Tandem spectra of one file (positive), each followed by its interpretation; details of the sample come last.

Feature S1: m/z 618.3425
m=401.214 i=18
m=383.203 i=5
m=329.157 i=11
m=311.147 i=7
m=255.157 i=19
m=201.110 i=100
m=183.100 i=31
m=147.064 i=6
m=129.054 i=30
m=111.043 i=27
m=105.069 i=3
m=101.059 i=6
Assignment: (AA-BD)3 cyclic, O=C1CCCCC(=O)OCCCCOC(=O)CCCCC(=O)OCCCCOC(=O)CCCCC(=O)OCCCCO1 or a close isomer (C30H48O12, [M+NH4]+). Likely class: Carboxylic acids and derivatives. RT 852 s.
Structure candidates for C30H48O12 [M+NH4]+, most likely first: (AA-BD)3 cyclic, O=C1CCCCC(=O)OCCCCOC(=O)CCCCC(=O)OCCCCOC(=O)CCCCC(=O)OCCCCO1 (0.41) | none of these (0.59)
Assigned peaks: 401.214 = C20H33O8+ | 383.203 = C20H31O7+ | 329.157 = C16H25O7+ | 311.147 = C16H23O6+ | 255.157 = C14H23O4+ | 201.110 = C10H17O4+ | 183.100 = C10H15O3+ | 147.064 = C6H11O4+ | 129.054 = C6H9O3+ | 111.043 = C6H7O2+ | 101.059 = C5H9O2+

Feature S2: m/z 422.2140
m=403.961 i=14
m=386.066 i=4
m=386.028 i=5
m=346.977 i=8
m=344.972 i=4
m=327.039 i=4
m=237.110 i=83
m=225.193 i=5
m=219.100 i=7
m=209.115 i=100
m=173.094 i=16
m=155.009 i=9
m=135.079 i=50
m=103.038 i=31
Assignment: Ion C22H32NO7+, likely [M+NH4]+ of C22H28O7; structure open. Likely class: Benzene and substituted derivatives. RT 473 s.
Structure candidates for C22H28O7 [M+NH4]+, most likely first: CC(C)(c1ccc(OCC(O)CO)cc1)c1ccc(OCC(O)COC=O)cc1 (in silico) (0.19) | CC(C)(c1ccc(OCC(O)CO)cc1)c1ccc(OCC(CO)OC=O)cc1 (in silico) (0.03) | none of these (0.78)
Assigned peaks: 237.110 = C13H17O4+ (C9H15NO3 lost) | 219.100 = C13H15O3+ | 209.115 = C12H17O3+ | 173.094 = C12H13O+ | 135.079 = C9H11O+ | 103.038 = C4H7O3+

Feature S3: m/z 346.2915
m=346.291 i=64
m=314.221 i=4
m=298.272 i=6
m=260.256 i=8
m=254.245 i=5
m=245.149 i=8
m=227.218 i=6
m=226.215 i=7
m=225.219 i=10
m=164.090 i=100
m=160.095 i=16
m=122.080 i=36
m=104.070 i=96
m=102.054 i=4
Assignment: The ion is C19H40NO4+. RT 801 s.
Assigned peaks: 346.291 = precursor | 298.272 = C18H36NO2+ (CH4O2 lost) | 260.256 = C15H34NO2+ (C4H6O2 lost) | 254.245 = C16H32NO+ (C3H8O3 lost) | 226.215 = C14H28NO+ (C5H12O3 lost) | 225.219 = C15H29O+ (C4H11NO3 lost) | 164.090 = C6H14NO4+ (C13H26 lost) | 160.095 = C7H14NO3+ (C12H26O lost) | 122.080 = C4H12NO3+ | 104.070 = C4H10NO2+ | 102.054 = C4H8NO2+

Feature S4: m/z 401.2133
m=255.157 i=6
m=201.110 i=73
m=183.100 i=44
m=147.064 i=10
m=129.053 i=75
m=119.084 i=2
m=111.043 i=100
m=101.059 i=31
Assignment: The ion is C20H33O8+. Likely class: Carboxylic acids and derivatives. RT 638 s.
Assigned peaks: 255.157 = C14H23O4+ (C6H10O4 lost) | 201.110 = C10H17O4+ | 183.100 = C10H15O3+ | 147.064 = C6H11O4+ | 129.053 = C6H9O3+ | 111.043 = C6H7O2+ | 101.059 = C5H9O2+

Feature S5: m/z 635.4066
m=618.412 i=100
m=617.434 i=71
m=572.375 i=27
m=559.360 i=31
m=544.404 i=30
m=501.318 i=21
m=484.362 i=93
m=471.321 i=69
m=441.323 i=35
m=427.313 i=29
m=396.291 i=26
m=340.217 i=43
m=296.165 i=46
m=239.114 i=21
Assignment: No annotation. RT 1030 s.

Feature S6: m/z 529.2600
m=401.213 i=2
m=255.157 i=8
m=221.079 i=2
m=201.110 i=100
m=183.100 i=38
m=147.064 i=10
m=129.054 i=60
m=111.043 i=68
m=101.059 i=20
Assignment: Precursor ion composition C26H41O11+; no structure assigned. RT 638 s.
Assigned peaks: 255.157 = C14H23O4+ | 201.110 = C10H17O4+ | 183.100 = C10H15O3+ | 147.064 = C6H11O4+ | 129.054 = C6H9O3+ | 111.043 = C6H7O2+ | 101.059 = C5H9O2+

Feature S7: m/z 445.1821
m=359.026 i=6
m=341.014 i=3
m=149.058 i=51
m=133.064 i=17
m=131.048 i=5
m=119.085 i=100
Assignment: Ion C24H29O8+, likely [M+H]+ of C24H28O8; structure open. RT 457 s.
Assigned peaks: 149.058 = C9H9O2+ | 133.064 = C9H9O+ | 131.048 = C9H7O+ | 119.085 = C9H11+

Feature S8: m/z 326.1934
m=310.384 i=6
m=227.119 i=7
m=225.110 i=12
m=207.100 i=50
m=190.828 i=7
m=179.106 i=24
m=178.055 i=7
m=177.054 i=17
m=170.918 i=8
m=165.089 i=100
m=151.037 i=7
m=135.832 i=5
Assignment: The ion is C17H28NO5+. RT 614 s.
Assigned peaks: 225.110 = C12H17O4+ (C5H11NO lost) | 207.100 = C12H15O3+ (C5H13NO2 lost) | 179.106 = C11H15O2+ (C6H13NO3 lost) | 177.054 = C10H9O3+ (C7H19NO2 lost) | 165.089 = C10H13O2+ (C7H15NO3 lost)

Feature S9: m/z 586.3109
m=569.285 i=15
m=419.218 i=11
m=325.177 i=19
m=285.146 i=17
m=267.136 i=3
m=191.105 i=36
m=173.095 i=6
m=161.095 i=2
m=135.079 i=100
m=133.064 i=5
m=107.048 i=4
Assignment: Ion C36H44NO6+, likely [M+NH4]+ of C36H40O6; structure open. Likely class: Benzene and substituted derivatives. RT 789 s.
Structure candidates for C36H40O6 [M+NH4]+, most likely first: CC(C)(c1ccc(O)cc1)c1ccc(OCC(O)COc2ccc(C(C)(C)c3ccc(OCC4CO4)cc3)cc2)cc1 (0.22) | CC1(C)c2ccc(cc2)OCC(O)COc2ccc(cc2)C(C)(C)c2ccc(cc2)OCC(O)COc2ccc1cc2 (0.22) | none of these (0.56)
Assigned peaks: 569.285 = C36H41O6+ (NH3 lost) | 419.218 = C27H31O4+ (C9H13NO2 lost) | 325.177 = C21H25O3+ | 285.146 = C18H21O3+ | 191.105 = C12H15O2+ | 173.095 = C12H13O+ | 135.079 = C9H11O+ | 133.064 = C9H9O+

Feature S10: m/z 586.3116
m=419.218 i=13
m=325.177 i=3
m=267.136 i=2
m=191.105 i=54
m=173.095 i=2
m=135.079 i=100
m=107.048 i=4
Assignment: Ion C36H44NO6+, likely [M+NH4]+ of C36H40O6; structure open. Likely class: Benzene and substituted derivatives. RT 729 s.
Structure candidates for C36H40O6 [M+NH4]+, most likely first: CC(C)(c1ccc(O)cc1)c1ccc(OCC(O)COc2ccc(C(C)(C)c3ccc(OCC4CO4)cc3)cc2)cc1 (0.56) | CC1(C)c2ccc(cc2)OCC(O)COc2ccc(cc2)C(C)(C)c2ccc(cc2)OCC(O)COc2ccc1cc2 (0.12) | none of these (0.32)
Assigned peaks: 419.218 = C27H31O4+ (C9H13NO2 lost) | 191.105 = C12H15O2+ | 135.079 = C9H11O+

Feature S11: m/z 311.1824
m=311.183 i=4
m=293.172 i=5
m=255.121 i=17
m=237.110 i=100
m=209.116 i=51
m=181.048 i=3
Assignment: Ion formula probably C17H27O5+. RT 566 s.
Assigned peaks: 311.183 = precursor | 293.172 = C17H25O4+ (H2O lost) | 255.121 = C13H19O5+ (C4H8 lost) | 237.110 = C13H17O4+ (C4H10O lost) | 209.116 = C12H17O3+ (C5H10O2 lost)

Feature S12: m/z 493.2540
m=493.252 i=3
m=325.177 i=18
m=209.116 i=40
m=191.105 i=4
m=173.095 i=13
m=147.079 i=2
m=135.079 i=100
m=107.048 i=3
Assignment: The ion is C30H37O6+. Likely class: Benzene and substituted derivatives. RT 746 s.
Assigned peaks: 493.252 = precursor | 325.177 = C21H25O3+ (C9H12O3 lost) | 209.116 = C12H17O3+ | 173.095 = C12H13O+ | 135.079 = C9H11O+

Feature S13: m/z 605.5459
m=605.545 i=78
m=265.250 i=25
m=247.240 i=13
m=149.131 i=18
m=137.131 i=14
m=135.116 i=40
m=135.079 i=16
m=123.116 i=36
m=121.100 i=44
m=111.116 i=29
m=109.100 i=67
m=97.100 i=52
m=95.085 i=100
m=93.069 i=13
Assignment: The ion is C39H73O4+. Likely class: Glycerolipids. RT 734 s.
Assigned peaks: 605.545 = precursor | 265.250 = C18H33O+ | 247.240 = C18H31+ | 149.131 = C11H17+ | 137.131 = C10H17+ | 135.116 = C10H15+ | 135.079 = C9H11O+ | 123.116 = C9H15+ | 121.100 = C9H13+ | 111.116 = C8H15+ | 109.100 = C8H13+ | 97.100 = C7H13+ | 95.085 = C7H11+ | 93.069 = C7H9+

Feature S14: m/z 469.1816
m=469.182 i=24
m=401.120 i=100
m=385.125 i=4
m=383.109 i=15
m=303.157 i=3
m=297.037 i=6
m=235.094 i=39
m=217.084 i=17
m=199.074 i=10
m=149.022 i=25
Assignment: Ion formula probably C26H29O8+. RT 824 s.
Assigned peaks: 469.182 = precursor | 401.120 = C21H21O8+ (C5H8 lost) | 383.109 = C21H19O7+ (C5H10O lost) | 297.037 = C16H9O6+ (C10H20O2 lost) | 235.094 = C13H15O4+ | 217.084 = C13H13O3+ | 199.074 = C13H11O2+ | 149.022 = C8H5O3+

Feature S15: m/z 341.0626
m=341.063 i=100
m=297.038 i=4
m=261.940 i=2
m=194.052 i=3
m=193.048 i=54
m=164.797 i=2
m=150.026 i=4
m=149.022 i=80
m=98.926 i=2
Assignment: The ion is C18H13O7+. Likely class: Carboxylic acids and derivatives. RT 610 s.
Assigned peaks: 341.063 = precursor | 297.038 = C16H9O6+ (C2H4O lost) | 193.048 = C10H9O4+ (C8H4O3 lost) | 149.022 = C8H5O3+ (C10H8O4 lost)

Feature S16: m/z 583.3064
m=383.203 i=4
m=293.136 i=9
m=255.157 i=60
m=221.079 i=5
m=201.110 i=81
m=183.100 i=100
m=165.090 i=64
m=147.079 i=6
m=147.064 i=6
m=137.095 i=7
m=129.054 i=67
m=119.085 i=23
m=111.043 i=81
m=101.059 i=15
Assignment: Ion formula probably C30H47O11+. RT 643 s.
Assigned peaks: 383.203 = C20H31O7+ | 293.136 = C16H21O5+ | 255.157 = C14H23O4+ | 221.079 = C12H13O4+ | 201.110 = C10H17O4+ | 183.100 = C10H15O3+ | 165.090 = C10H13O2+ | 147.079 = C10H11O+ | 147.064 = C6H11O4+ | 137.095 = C9H13O+ | 129.054 = C6H9O3+ | 119.085 = C9H11+ | 111.043 = C6H7O2+ | 101.059 = C5H9O2+

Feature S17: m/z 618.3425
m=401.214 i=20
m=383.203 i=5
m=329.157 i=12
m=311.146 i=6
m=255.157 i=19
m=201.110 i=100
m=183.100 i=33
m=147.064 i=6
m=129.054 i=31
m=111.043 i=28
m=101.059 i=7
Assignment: (AA-BD)3 cyclic, O=C1CCCCC(=O)OCCCCOC(=O)CCCCC(=O)OCCCCOC(=O)CCCCC(=O)OCCCCO1 or a close isomer (C30H48O12, [M+NH4]+). Likely class: Carboxylic acids and derivatives. RT 792 s.
Structure candidates for C30H48O12 [M+NH4]+, most likely first: (AA-BD)3 cyclic, O=C1CCCCC(=O)OCCCCOC(=O)CCCCC(=O)OCCCCOC(=O)CCCCC(=O)OCCCCO1 (0.41) | none of these (0.59)
Assigned peaks: 401.214 = C20H33O8+ | 383.203 = C20H31O7+ | 329.157 = C16H25O7+ | 311.146 = C16H23O6+ | 255.157 = C14H23O4+ | 201.110 = C10H17O4+ | 183.100 = C10H15O3+ | 147.064 = C6H11O4+ | 129.054 = C6H9O3+ | 111.043 = C6H7O2+ | 101.059 = C5H9O2+

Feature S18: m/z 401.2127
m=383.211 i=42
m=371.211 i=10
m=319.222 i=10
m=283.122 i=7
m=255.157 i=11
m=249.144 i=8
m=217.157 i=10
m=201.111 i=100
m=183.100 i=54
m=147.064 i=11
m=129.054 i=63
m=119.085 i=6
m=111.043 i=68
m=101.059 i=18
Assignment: The ion is C20H33O8+. Likely class: Carboxylic acids and derivatives. RT 788 s.
Assigned peaks: 255.157 = C14H23O4+ (C6H10O4 lost) | 217.157 = C15H21O+ (C5H12O7 lost) | 201.111 = C10H17O4+ | 183.100 = C10H15O3+ | 147.064 = C6H11O4+ | 129.054 = C6H9O3+ | 119.085 = C9H11+ | 111.043 = C6H7O2+ | 101.059 = C5H9O2+

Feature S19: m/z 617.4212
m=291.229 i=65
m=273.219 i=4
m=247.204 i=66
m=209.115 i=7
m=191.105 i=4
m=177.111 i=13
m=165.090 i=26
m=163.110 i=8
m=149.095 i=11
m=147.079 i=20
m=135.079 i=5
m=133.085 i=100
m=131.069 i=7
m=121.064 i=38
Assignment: Nonoxynol-9, C33H60O10, [M+H]+, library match (level 2). SMILES CCCCCCCCCc1ccc(OCCOCCOCCOCCOCCOCCOCCOCCOCCO)cc1. Belongs to Phenol ethers. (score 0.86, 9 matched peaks). RT 885 s.
Assigned peaks: 291.229 = C19H31O2+ (piece *CCOCCOc1ccc(CCCCCCCCC)cc1) | 273.219 = C19H29O+ | 247.204 = C17H27O+ (piece *CCOc1ccc(CCCCCCCCC)cc1) | 177.111 = C8H17O4+ (piece *CCOCCOCCOCCO) | 165.090 = C10H13O2+ | 149.095 = C10H13O+ | 147.079 = C10H11O+ | 133.085 = C6H13O3+ (piece *CCOCCOCCO) | 121.064 = C8H9O+

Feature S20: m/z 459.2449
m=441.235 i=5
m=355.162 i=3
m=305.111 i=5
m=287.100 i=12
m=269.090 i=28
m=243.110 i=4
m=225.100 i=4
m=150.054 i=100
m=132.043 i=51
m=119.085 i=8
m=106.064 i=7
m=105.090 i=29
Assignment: Ion C25H35N2O6+, likely [M+H]+ of C25H34N2O6; structure open. Likely class: Benzene and substituted derivatives. RT 558 s.
Structure candidates for C25H34N2O6 [M+H]+, most likely first: CC(C)(CO)COC(=O)Nc1ccc(Cc2ccc(NC(=O)OCC(C)(C)CO)cc2)cc1 (in silico) (0.09) | O=C(Nc1ccc(Cc2ccc(NC(=O)OCCCCCO)cc2)cc1)OCCCCCO (in silico) (0.03) | none of these (0.88)
Assigned peaks: 441.235 = C25H33N2O5+ (H2O lost) | 305.111 = C15H17N2O5+ (C10H18O lost) | 287.100 = C15H15N2O4+ (C10H20O2 lost) | 269.090 = C15H13N2O3+ (C10H22O3 lost) | 243.110 = C14H15N2O2+ | 225.100 = C14H13N2O+ | 150.054 = C8H8NO2+ | 132.043 = C8H6NO+ | 119.085 = C9H11+ | 106.064 = C7H8N+ | 105.090 = C5H13O2+

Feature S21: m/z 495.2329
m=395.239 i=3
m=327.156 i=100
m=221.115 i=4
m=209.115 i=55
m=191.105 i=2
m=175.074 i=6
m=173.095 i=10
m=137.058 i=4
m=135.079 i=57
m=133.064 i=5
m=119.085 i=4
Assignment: The ion is C29H35O7+. Likely class: Benzene and substituted derivatives. RT 549 s.
Assigned peaks: 327.156 = C20H23O4+ (C9H12O3 lost) | 221.115 = C13H17O3+ | 209.115 = C12H17O3+ | 175.074 = C11H11O2+ | 173.095 = C12H13O+ | 135.079 = C9H11O+ | 133.064 = C9H9O+

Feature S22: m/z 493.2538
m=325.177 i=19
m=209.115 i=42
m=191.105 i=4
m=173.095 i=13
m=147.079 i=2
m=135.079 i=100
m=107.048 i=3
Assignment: The ion is C30H37O6+. Likely class: Benzene and substituted derivatives. RT 849 s.
Assigned peaks: 325.177 = C21H25O3+ (C9H12O3 lost) | 209.115 = C12H17O3+ | 173.095 = C12H13O+ | 135.079 = C9H11O+

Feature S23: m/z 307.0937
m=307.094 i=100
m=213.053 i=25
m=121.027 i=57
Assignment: Ion C19H15O4+, likely [M+H]+ of C19H14O4; structure open. Likely class: Benzene and substituted derivatives. RT 545 s.
Structure candidates for C19H14O4 [M+H]+, most likely first: O=C(c1ccc(O)cc1)c1ccc(O)cc1-c1ccc(O)cc1 (0.16) | [4-(4-hydroxyphenoxy)phenyl]-(4-hydroxyphenyl)methanone, O=C(c1ccc(O)cc1)c1ccc(Oc2ccc(O)cc2)cc1 (0.04) | none of these (0.80)
Assigned peaks: 307.094 = precursor | 213.053 = C13H9O3+ (C6H6O lost) | 121.027 = C7H5O2+ (C12H10O2 lost)

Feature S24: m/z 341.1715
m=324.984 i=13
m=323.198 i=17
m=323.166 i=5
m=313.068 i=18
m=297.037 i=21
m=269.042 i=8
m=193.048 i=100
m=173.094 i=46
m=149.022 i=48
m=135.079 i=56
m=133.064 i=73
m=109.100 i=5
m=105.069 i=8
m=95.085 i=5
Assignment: The ion is C21H25O4+. RT 708 s.
Assigned peaks: 193.048 = C10H9O4+ (C11H16 lost) | 173.094 = C12H13O+ (C9H12O3 lost) | 149.022 = C8H5O3+ (C13H20O lost) | 135.079 = C9H11O+ | 133.064 = C9H9O+ | 109.100 = C8H13+ | 105.069 = C8H9+ | 95.085 = C7H11+

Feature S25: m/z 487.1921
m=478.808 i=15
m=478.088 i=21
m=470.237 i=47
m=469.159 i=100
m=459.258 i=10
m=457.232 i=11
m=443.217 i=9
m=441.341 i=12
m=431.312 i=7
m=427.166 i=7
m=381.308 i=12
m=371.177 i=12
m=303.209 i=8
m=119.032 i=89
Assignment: No annotation. RT 506 s.

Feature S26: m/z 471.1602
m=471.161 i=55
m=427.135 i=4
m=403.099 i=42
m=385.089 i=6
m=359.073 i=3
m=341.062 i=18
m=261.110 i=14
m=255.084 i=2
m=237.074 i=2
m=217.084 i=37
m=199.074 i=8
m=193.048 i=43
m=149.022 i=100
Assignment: The ion is C25H27O9+. This ion alone may not settle the call. RT 635 s.
Assigned peaks: 471.161 = precursor | 427.135 = C23H23O8+ (C2H4O lost) | 403.099 = C20H19O9+ (C5H8 lost) | 385.089 = C20H17O8+ (C5H10O lost) | 341.062 = C18H13O7+ (C7H14O2 lost) | 261.110 = C15H17O4+ | 217.084 = C13H13O3+ | 199.074 = C13H11O2+ | 193.048 = C10H9O4+ | 149.022 = C8H5O3+

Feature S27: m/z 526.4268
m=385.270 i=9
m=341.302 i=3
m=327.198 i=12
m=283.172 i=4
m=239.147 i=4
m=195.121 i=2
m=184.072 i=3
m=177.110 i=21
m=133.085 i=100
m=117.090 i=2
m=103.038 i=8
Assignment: Ion C27H60NO8+, likely [M+NH4]+ of C27H56O8; structure open. Likely class: Organooxygen compounds. RT 1102 s.
Structure candidates for C27H56O8 [M+NH4]+, most likely first: CCCCCCCCCCCCCOCCOCCOCCOCCOCCOCCOCCO (0.17) | CCCCCCCCCCCC(C)OCCOCCOCCOCCOCCOCCOCCO (in silico) (0.09) | none of these (0.74)
Assigned peaks: 327.198 = C14H31O8+ (C13H29N lost) | 239.147 = C10H23O6+ | 103.038 = C4H7O3+

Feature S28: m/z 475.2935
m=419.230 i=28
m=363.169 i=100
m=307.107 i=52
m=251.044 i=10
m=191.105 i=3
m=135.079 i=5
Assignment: Ion C28H44O4P+, likely [M+H]+ of C28H43O4P; structure open. Likely class: Organic phosphoric acids and derivatives. RT 1060 s.
Structure candidates for C28H43O4P [M+H]+, most likely first: bis(2,4-ditert-butylphenyl) hydrogen phosphate, CC(C)(C)c1ccc(OP(=O)(O)Oc2ccc(C(C)(C)C)cc2C(C)(C)C)c(C(C)(C)C)c1 (0.36) | none of these (0.64)
Assigned peaks: 419.230 = C24H36O4P+ (C4H8 lost) | 363.169 = C20H28O4P+ (C8H16 lost) | 307.107 = C16H20O4P+ (C12H24 lost) | 251.044 = C12H12O4P+ | 135.079 = C9H11O+

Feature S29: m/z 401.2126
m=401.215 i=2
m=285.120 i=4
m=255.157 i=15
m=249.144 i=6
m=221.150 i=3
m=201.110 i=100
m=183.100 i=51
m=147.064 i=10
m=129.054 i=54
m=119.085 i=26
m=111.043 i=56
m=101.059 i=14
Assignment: The ion is C20H33O8+. Likely class: Carboxylic acids and derivatives. RT 709 s.
Assigned peaks: 401.215 = precursor | 255.157 = C14H23O4+ (C6H10O4 lost) | 201.110 = C10H17O4+ | 183.100 = C10H15O3+ | 147.064 = C6H11O4+ | 129.054 = C6H9O3+ | 119.085 = C9H11+ | 111.043 = C6H7O2+ | 101.059 = C5H9O2+

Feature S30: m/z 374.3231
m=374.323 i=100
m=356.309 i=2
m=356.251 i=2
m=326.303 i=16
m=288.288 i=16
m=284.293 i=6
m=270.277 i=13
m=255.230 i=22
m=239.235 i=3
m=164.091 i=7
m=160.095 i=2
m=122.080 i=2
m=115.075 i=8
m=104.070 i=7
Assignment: Ion formula probably C21H44NO4+. RT 1085 s.
Assigned peaks: 374.323 = precursor | 326.303 = C20H40NO2+ (CH4O2 lost) | 288.288 = C17H38NO2+ (C4H6O2 lost) | 284.293 = C18H38NO+ (C3H6O3 lost) | 270.277 = C17H36NO+ (C4H8O3 lost) | 255.230 = C16H31O2+ (C5H13NO2 lost) | 239.235 = C16H31O+ (C5H13NO3 lost) | 164.091 = C6H14NO4+ | 160.095 = C7H14NO3+ | 122.080 = C4H12NO3+ | 115.075 = C6H11O2+ | 104.070 = C4H10NO2+

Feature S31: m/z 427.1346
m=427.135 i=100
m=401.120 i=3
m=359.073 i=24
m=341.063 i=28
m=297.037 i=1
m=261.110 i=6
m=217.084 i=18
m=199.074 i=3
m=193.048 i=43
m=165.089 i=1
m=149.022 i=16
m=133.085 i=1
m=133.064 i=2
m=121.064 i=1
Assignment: Ion formula probably C23H23O8+. RT 875 s.
Assigned peaks: 427.135 = precursor | 401.120 = C21H21O8+ (C2H2 lost) | 359.073 = C18H15O8+ (C5H8 lost) | 341.063 = C18H13O7+ (C5H10O lost) | 261.110 = C15H17O4+ (C8H6O4 lost) | 217.084 = C13H13O3+ | 199.074 = C13H11O2+ | 193.048 = C10H9O4+ | 149.022 = C8H5O3+ | 133.064 = C9H9O+

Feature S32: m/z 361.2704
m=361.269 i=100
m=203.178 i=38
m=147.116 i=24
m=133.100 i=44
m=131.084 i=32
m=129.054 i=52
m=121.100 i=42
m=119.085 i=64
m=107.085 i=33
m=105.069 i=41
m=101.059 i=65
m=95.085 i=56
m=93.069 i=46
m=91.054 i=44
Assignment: The ion is C23H37O3+. RT 948 s.
Assigned peaks: 361.269 = precursor | 203.178 = C15H23+ (C8H14O3 lost) | 147.116 = C11H15+ | 133.100 = C10H13+ | 131.084 = C10H11+ | 129.054 = C6H9O3+ | 121.100 = C9H13+ | 119.085 = C9H11+ | 107.085 = C8H11+ | 105.069 = C8H9+ | 101.059 = C5H9O2+ | 95.085 = C7H11+ | 93.069 = C7H9+ | 91.054 = C7H7+

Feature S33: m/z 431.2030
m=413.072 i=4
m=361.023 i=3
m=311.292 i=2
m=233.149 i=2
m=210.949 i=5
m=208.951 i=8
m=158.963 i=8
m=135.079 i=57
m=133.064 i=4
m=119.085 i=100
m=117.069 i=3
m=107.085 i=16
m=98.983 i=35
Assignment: The ion is C24H31O7+. RT 467 s.
Assigned peaks: 135.079 = C9H11O+ | 133.064 = C9H9O+ | 119.085 = C9H11+ | 107.085 = C8H11+

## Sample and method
Organism: Homo sapiens
Mass spectrometer: LTQ Orbitrap Velos
Preparation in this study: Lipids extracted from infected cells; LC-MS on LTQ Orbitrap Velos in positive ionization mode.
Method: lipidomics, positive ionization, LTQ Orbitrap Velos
Strain: 2B4
Time: 24 h post-infection
Dose: MOI 5
Material: cells
Treatment: icSARS-CoV delta ORF6 mutant infection
Study: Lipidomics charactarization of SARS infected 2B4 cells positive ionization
